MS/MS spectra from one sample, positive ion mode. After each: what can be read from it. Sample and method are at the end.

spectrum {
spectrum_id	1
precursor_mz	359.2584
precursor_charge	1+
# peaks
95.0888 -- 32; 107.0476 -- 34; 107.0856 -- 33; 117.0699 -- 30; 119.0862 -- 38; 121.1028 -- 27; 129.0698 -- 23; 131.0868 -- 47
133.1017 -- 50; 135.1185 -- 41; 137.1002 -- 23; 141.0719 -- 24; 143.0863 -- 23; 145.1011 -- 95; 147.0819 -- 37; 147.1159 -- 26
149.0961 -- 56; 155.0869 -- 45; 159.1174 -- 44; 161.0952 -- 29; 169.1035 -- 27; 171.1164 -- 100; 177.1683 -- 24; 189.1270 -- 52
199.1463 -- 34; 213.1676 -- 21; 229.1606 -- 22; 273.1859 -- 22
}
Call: Ion formula probably C23H35O3+. (p = 0.68). Retention time: 7.2 min.
Assigned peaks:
- 107.0856: C8H11+
- 117.0699: C9H9+
- 119.0862: C9H11+
- 129.0698: C10H9+
- 131.0868: C10H11+
- 133.1017: C10H13+
- 143.0863: C11H11+
- 145.1011: C11H13+
- 147.0819: C10H11O+
- 147.1159: C11H15+
- 149.0961: C10H13O+
- 155.0869: C12H11+
- 159.1174: C12H15+
- 161.0952: C11H13O+
- 171.1164: C13H15+
- 189.1270: C13H17O+
- 229.1606: C16H21O+
- 273.1859: C18H25O2+ (C5H10O lost)
Structure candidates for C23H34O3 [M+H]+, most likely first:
- CC(=O)OC1CCC2(C)C(CC=C3C2CCC2(C)C(C(C)=O)CCC32)C1: 0.08
- CC(=O)OC1CCC2(C)C3=CCC4(C)C(C(C)=O)CCC4C3CCC2C1: 0.05
- CC(=O)OC1CCC2(C)C(CCC3C4=CCC(C(C)=O)C4(C)CCC32)C1: 0.04
- other: 0.83

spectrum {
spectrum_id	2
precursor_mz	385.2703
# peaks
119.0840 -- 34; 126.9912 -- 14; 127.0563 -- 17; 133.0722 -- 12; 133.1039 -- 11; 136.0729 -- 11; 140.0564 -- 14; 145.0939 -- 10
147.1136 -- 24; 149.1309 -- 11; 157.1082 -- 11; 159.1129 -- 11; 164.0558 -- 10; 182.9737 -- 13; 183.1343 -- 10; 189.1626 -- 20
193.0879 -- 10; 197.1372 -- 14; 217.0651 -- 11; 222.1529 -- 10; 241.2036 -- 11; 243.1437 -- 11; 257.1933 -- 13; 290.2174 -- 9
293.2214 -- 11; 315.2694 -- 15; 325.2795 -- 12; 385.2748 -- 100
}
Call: Not annotated. Retention time: 7.3 min.

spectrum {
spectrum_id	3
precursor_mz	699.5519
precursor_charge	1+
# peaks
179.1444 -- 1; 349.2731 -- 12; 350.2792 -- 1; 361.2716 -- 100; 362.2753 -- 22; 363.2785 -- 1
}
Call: Composition C42H76NaO6+; not identified further. (p = 0.99). Retention time: 7.9 min.

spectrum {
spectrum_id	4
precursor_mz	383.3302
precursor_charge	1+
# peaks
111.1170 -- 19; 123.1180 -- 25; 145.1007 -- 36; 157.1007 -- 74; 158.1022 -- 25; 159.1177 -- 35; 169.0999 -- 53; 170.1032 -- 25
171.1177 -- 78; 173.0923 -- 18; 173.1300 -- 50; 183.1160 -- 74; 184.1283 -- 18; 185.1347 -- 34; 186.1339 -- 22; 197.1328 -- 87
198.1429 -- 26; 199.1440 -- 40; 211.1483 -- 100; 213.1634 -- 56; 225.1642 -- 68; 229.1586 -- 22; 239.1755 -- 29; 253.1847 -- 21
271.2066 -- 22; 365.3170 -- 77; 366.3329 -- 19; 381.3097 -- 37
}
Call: Ion formula probably C27H43O+. (p = 0.89). Retention time: 8.1 min.
Assigned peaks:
- 111.1170: C8H15+
- 123.1180: C9H15+
- 145.1007: C11H13+
- 157.1007: C12H13+
- 159.1177: C12H15+
- 169.0999: C13H13+
- 171.1177: C13H15+
- 183.1160: C14H15+
- 197.1328: C15H17+
- 211.1483: C16H19+
- 213.1634: C16H21+
- 225.1642: C17H21+
- 229.1586: C16H21O+
- 271.2066: C19H27O+

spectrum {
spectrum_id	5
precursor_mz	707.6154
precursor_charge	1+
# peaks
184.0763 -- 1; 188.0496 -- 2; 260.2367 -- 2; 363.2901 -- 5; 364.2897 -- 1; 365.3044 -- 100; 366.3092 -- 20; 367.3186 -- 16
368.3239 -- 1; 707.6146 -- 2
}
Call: Composition C42H84NaO6+; not identified further. (p = 0.98). Retention time: 8.2 min.

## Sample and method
Organism: Oculina patagonica
MS platform: maXis
Study design: Oculina patagonica corals and the pathogens Vibrio mediterranei and Vibrio coralliilyticus were studied alone and together, in petri-dish cultures and in coral experiments at 20 and 28 °C. Corals were uninfected, infected, or exposed to vibrios enclosed in dialysis membranes. The aim was to see how Vibrio competition changes coral metabolomes.
Material: coral tissue
Setting: 28 °C
Treatment: coral with the two vibrios in separate membranes
Method: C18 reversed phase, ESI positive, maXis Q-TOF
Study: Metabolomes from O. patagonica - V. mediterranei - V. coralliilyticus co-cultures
